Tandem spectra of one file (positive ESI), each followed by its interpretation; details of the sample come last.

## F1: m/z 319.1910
peaks = [(159.081,0.04),(177.055,0.09,"C10H9O3+"),(201.127,0.04,"C14H17O+"),(203.107,0.29,"C13H15O2+"),(203.143,0.03),(205.086,0.35,"C12H13O3+"),(231.102,0.61,"C14H15O3+ loss of C5H12O"),(233.118,0.13,"C14H17O3+ loss of C5H10O"),(241.122,0.12,"C16H17O2+ loss of C3H10O2"),(257.190,0.33,"C18H25O+ loss of CH2O3"),(265.159,0.10,"C19H21O+ loss of 3 H2O"),(273.185,0.04),(283.169,0.34,"C19H23O2+ loss of 2 H2O"),(301.180,1.00,"C19H25O3+ loss of H2O"),(301.213,0.08),(319.190,0.18,"precursor")]
What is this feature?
Likely formula C19H26O4 ([M+H]+, ion C19H27O4+). (p = 0.95). Observed at 4.6 min.

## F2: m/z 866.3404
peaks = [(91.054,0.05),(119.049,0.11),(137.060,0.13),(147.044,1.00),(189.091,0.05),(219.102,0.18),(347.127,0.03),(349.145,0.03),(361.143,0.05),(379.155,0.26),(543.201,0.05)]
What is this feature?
Unassigned. Observed at 4.6 min.

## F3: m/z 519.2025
peaks = [(131.049,0.10,"C9H7O+"),(133.065,0.04),(137.060,1.00,"C8H9O2+"),(147.044,0.21,"C9H7O2+"),(151.039,0.12,"C8H7O3+"),(161.060,0.26,"C10H9O2+"),(163.075,0.03),(175.076,0.13,"C11H11O2+"),(177.055,0.03),(187.075,0.05,"C12H11O2+"),(203.071,0.05,"C12H11O3+"),(265.086,0.05,"C17H13O3+"),(267.101,0.13,"C17H15O3+"),(297.111,0.11,"C18H17O4+"),(487.174,0.05,"C29H27O7+ loss of CH4O"),(519.202,0.08,"precursor")]
What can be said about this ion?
Composition C30H31O8+; not identified further. (p = 0.97). Observed at 4.7 min.

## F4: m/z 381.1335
peaks = [(119.049,0.08,"C8H7O+"),(129.070,0.07,"C10H9+"),(137.060,1.00,"C8H9O2+"),(147.044,0.61,"C9H7O2+"),(157.065,0.06,"C11H9O+"),(163.076,0.13,"C10H11O2+"),(185.060,0.05,"C12H9O2+"),(189.091,0.03),(217.087,0.07,"C13H13O3+")]
Which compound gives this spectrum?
Level 4: C22H21O6+. Observed at 4.6 min.

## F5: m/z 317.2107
peaks = [(81.070,0.06,"C6H9+"),(93.070,0.05,"C7H9+"),(95.086,0.07,"C7H11+"),(107.086,0.06,"C8H11+"),(109.065,0.04,"C7H9O+"),(121.101,0.06,"C9H13+"),(123.117,0.28,"C9H15+"),(133.101,0.06,"C10H13+"),(161.060,0.15,"C10H9O2+"),(163.076,0.09,"C10H11O2+"),(169.101,0.05,"C13H13+"),(173.096,0.05,"C12H13O+"),(187.112,0.40,"C13H15O+"),(189.128,0.05,"C13H17O+"),(197.132,0.06,"C15H17+"),(199.149,0.08,"C15H19+"),(203.107,0.37,"C13H15O2+"),(211.111,0.07),(213.128,0.25,"C15H17O+"),(239.144,0.36,"C17H19O+ loss of C3H10O2"),(239.179,0.08,"C18H23+ loss of C2H6O3"),(253.194,0.05),(269.190,0.09,"C19H25O+ loss of CH4O2"),(271.169,0.07,"C18H23O2+ loss of C2H6O"),(271.205,0.19,"C19H27O+ loss of CH2O2"),(281.191,0.27,"C20H25O+ loss of 2 H2O"),(299.200,1.00,"C20H27O2+ loss of H2O"),(317.211,0.89,"precursor")]
Annotation?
Composition C20H29O3+; not identified further. (p = 1.00). Observed at 4.6 min.

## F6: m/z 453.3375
peaks = [(81.070,0.25,"C6H9+"),(93.070,0.23,"C7H9+"),(95.086,0.40,"C7H11+"),(105.070,0.33,"C8H9+"),(107.086,0.62,"C8H11+"),(109.101,0.33,"C8H13+"),(119.086,0.64,"C9H11+"),(121.101,0.46,"C9H13+"),(123.117,0.19,"C9H15+"),(131.086,0.21,"C10H11+"),(133.101,0.35,"C10H13+"),(135.117,0.23,"C10H15+"),(145.101,0.50,"C11H13+"),(159.117,0.43,"C12H15+"),(161.133,0.34,"C12H17+"),(163.148,0.21,"C12H19+"),(173.132,0.33,"C13H17+"),(175.148,0.42,"C13H19+"),(187.148,0.82,"C14H19+"),(189.164,0.64,"C14H21+"),(201.164,1.00,"C15H21+"),(203.180,0.31,"C15H23+"),(205.159,0.68,"C14H21O+"),(213.163,0.38,"C16H21+"),(215.180,0.39,"C16H23+"),(219.175,0.53,"C15H23O+"),(407.333,0.59,"C29H43O+ loss of CH2O2"),(453.336,0.26,"precursor")]
What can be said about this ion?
Composition C30H45O3+; not identified further. Class: Prenol lipids. (p = 1.00). Observed at 4.6 min.

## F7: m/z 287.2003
peaks = [(85.065,0.19,"C5H9O+"),(93.070,0.01,"C7H9+"),(95.086,0.02,"C7H11+"),(107.086,0.02,"C8H11+"),(109.101,0.02,"C8H13+"),(131.086,0.02,"C10H11+"),(135.081,0.04,"C9H11O+"),(145.101,0.02,"C11H13+"),(147.080,0.07,"C10H11O+"),(159.117,0.02,"C12H15+"),(161.096,0.02,"C11H13O+"),(171.081,0.04,"C12H11O+"),(171.117,0.03,"C13H15+"),(173.096,0.11,"C12H13O+"),(185.096,0.02,"C13H13O+"),(185.133,0.02,"C14H17+"),(187.112,0.04,"C13H15O+"),(199.111,0.03,"C14H15O+ loss of C5H12O"),(209.133,0.02,"C16H17+ loss of C3H10O2"),(213.128,0.22,"C15H17O+ loss of C4H10O"),(227.144,0.07,"C16H19O+ loss of C3H8O"),(231.138,0.16,"C15H19O2+ loss of C4H8"),(241.160,0.02,"C17H21O+ loss of C2H6O"),(241.196,0.03,"C18H25+ loss of CH2O2"),(245.155,0.02,"C16H21O2+ loss of C3H6"),(251.180,0.02,"C19H23+ loss of 2 H2O"),(269.190,0.20,"C19H25O+ loss of H2O"),(287.201,1.00,"precursor")]
Best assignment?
Composition C19H27O2+; not identified further. (p = 0.99). Observed at 4.6 min.

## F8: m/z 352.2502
peaks = [(81.070,0.04),(95.086,0.06,"C7H11+"),(107.086,0.15,"C8H11+"),(109.101,0.06,"C8H13+"),(121.101,0.03),(123.117,0.13,"C9H15+"),(133.101,0.18,"C10H13+"),(145.102,0.04,"C11H13+"),(147.117,0.06,"C11H15+"),(149.133,0.04,"C11H17+"),(151.112,0.77,"C10H15O+"),(159.117,0.10,"C12H15+"),(161.133,0.05,"C12H17+"),(163.111,0.05,"C11H15O+"),(171.118,0.05,"C13H15+"),(173.133,0.10,"C13H17+"),(175.112,0.06,"C12H15O+"),(189.129,0.03),(197.133,0.05),(201.164,0.03),(243.211,0.59,"C18H27+"),(253.195,0.48,"C19H25+ loss of CH9NO4"),(271.206,1.00,"C19H27O+ loss of CH7NO3"),(287.201,0.04,"C19H27O2+ loss of CH7NO2"),(289.216,0.60,"C19H29O2+ loss of CH5NO2"),(299.201,0.31,"C20H27O2+ loss of 2 H2O + NH3"),(317.211,0.36,"C20H29O3+ loss of H2O + NH3"),(335.222,0.50,"C20H31O4+ loss of NH3")]
Best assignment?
Likely formula C20H30O4 ([M+NH4]+, ion C20H34NO4+). (p = 0.96). Observed at 4.6 min.

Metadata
Species: Cucumis melo
MS platform: Q Exactive
Sample metadata: treatment: Bacillus FZB42; material: root
Study: bacterized plants
MassIVE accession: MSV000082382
